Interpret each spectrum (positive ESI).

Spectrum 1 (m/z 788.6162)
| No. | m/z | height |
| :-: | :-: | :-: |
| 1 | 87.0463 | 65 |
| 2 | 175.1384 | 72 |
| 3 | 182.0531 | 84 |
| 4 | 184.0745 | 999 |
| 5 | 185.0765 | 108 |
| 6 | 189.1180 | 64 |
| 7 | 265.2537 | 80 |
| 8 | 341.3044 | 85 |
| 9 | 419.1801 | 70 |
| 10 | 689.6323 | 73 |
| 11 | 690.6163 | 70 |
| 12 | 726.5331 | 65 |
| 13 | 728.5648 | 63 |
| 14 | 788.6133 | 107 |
phosphatidylcholine; PC 36:1; C44H86NO8P; [M+H]+. Retention 480 s.
Annotated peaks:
- 265.2537 C18H33O+
- 341.3044 C21H41O3+
- 690.6163 C40H85NO5P+
- 728.5648 C41H79NO7P+
- 788.6133 precursor

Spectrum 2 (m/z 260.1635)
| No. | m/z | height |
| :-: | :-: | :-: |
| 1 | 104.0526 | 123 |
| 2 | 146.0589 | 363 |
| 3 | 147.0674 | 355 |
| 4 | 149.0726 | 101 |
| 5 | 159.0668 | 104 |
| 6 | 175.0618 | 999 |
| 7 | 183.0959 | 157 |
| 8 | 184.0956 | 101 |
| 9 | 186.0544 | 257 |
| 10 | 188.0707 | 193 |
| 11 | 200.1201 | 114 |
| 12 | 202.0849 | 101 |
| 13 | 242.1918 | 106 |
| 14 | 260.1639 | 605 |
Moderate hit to 2-heptyl-3-hydroxy-4(1H)-Quinolone, CCCCCCCc1[nH]c2ccccc2c(=O)c1O; C16H21NO2 as [M+H]+. The formula is firmer than the structure. Retention 675 s.
Annotated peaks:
- 146.0589 C9H8NO+
- 188.0707 C11H10NO2+
- 202.0849 C12H12NO2+
- 260.1639 precursor

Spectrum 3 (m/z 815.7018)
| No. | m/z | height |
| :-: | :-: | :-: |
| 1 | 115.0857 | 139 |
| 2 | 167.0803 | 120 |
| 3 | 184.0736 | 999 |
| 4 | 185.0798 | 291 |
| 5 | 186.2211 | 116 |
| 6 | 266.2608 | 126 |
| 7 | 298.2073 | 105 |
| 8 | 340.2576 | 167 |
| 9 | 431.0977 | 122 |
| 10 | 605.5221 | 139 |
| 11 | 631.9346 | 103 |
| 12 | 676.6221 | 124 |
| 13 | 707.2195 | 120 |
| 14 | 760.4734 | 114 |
[M+H]+ of SM 42:1;O2, C47H95N2O6P (rule-based lipid annotation). Retention 449 s.
Annotated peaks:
- 115.0857 C5H11N2O+
- 167.0803 C8H11N2O2+
- 186.2211 C12H28N+
- 605.5221 C35H74O5P+

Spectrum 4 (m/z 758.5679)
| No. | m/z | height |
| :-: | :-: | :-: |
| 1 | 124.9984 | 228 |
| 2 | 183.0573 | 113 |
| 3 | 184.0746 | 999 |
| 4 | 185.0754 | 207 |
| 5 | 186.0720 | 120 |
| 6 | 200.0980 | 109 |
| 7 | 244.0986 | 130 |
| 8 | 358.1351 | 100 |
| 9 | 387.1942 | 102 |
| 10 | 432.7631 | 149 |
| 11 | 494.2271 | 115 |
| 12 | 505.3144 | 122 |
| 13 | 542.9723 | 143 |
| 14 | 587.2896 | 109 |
Lipid: PC 34:2 (C42H80NO8P, [M+H]+). Retention 432 s.
Annotated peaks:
- 244.0986 C14H14NO3+

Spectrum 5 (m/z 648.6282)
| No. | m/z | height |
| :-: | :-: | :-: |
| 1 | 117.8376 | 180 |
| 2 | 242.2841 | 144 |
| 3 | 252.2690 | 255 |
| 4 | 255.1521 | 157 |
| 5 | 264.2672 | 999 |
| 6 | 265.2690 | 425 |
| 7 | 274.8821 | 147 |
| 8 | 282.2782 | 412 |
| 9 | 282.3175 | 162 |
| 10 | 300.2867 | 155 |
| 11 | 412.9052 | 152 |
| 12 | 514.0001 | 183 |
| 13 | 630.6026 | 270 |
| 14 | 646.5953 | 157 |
Lipid: Cer 18:1;O2/24:1 (C42H81NO3, [M+H]+). Retention 779 s.
Annotated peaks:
- 242.2841 C16H36N+
- 252.2690 C17H34N+
- 264.2672 C18H34N+
- 282.2782 C18H36NO+
- 282.3175 C19H40N+

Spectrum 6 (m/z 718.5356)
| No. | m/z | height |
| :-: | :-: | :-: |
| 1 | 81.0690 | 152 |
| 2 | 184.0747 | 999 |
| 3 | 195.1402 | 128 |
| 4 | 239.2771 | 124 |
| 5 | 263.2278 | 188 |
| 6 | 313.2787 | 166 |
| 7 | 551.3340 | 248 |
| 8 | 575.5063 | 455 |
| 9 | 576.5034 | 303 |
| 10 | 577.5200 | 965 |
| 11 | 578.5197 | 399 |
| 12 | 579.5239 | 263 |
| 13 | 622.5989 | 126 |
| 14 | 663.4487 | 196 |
Composition C39H77NO8P+; not identified further. Likely class: Glycerophospholipids. Confidence 0.98. Retention 571 s.
Annotated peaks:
- 81.0690 C6H9+
- 575.5063 C37H67O4+
- 577.5200 C37H69O4+

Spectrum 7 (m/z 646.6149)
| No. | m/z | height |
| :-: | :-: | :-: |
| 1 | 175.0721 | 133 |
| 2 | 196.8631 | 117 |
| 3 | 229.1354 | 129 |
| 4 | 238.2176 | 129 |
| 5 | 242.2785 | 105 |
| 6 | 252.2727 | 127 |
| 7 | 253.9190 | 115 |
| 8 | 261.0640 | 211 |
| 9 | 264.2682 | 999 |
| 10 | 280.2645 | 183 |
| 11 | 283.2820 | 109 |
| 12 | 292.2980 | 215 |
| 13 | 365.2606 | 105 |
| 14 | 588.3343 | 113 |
ceramide; Cer 18:1;O2/24:2; C42H79NO3; [M+H]+. Retention 671 s.
Annotated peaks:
- 238.2176 C15H28NO+
- 264.2682 C18H34N+
- 280.2645 C18H34NO+
- 292.2980 C20H38N+

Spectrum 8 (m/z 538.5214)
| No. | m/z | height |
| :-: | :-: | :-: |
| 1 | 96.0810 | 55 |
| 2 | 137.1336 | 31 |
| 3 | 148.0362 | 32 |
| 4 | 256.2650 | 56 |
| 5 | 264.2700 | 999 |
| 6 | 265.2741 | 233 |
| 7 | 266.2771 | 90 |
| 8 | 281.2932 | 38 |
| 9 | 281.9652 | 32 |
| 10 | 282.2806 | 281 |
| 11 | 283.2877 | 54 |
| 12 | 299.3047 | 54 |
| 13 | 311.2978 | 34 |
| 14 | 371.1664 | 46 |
Fragments are those of a ceramide. Mass fits Cer 18:1;O2/16:0, C34H67NO3, as [M+H]+. Retention 781 s.
Annotated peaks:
- 96.0810 C6H10N+
- 256.2650 C16H34NO+
- 264.2700 C18H34N+
- 282.2806 C18H36NO+

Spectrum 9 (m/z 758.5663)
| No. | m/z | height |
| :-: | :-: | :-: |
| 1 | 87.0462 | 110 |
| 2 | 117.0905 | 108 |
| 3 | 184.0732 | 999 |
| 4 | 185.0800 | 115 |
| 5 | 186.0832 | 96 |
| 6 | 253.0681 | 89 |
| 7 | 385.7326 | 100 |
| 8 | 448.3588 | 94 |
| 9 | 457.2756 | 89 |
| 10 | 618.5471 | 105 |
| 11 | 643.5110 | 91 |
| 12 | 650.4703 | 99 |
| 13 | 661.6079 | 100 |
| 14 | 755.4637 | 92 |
phosphatidylcholine; PC 34:2; C42H80NO8P; [M+H]+. Only the total of carbons and double bonds is known. Retention 638 s.
Annotated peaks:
- 117.0905 C6H13O2+
- 185.0800 C9H13O4+
- 448.3588 C24H51NO4P+
- 618.5471 C39H72NO4+
- 650.4703 C34H69NO8P+

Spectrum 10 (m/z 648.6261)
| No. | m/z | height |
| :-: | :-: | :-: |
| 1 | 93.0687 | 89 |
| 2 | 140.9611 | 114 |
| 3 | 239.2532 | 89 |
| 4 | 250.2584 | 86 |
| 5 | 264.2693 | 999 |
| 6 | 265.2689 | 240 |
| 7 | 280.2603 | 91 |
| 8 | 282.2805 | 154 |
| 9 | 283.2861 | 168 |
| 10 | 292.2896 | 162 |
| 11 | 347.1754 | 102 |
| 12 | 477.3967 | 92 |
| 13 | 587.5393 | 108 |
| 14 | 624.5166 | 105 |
Fragments are those of a ceramide. Mass fits Cer 18:1;O2/24:1, C42H81NO3, as [M+H]+. Double-bond positions are not determined. Retention 619 s.
Annotated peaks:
- 93.0687 C7H9+
- 264.2693 C18H34N+
- 282.2805 C18H36NO+

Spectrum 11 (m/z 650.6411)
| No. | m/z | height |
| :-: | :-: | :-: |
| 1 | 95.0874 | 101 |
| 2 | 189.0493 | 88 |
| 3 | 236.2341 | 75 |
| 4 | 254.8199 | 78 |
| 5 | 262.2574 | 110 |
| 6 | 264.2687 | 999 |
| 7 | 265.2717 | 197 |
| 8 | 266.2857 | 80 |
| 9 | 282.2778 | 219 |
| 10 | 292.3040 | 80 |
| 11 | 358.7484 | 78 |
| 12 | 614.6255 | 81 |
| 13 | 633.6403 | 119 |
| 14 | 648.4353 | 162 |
Head-group and chain ions give ceramide: Cer 18:1;O2/24:0, C42H83NO3, [M+H]+. Double-bond positions are not determined. Retention 663 s.
Annotated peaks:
- 264.2687 C18H34N+
- 266.2857 C18H36N+
- 282.2778 C18H36NO+
- 614.6255 C42H80NO+

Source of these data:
Acquired on: maXis
Run details: run type: blank
Dataset: CF Strains ASM Media
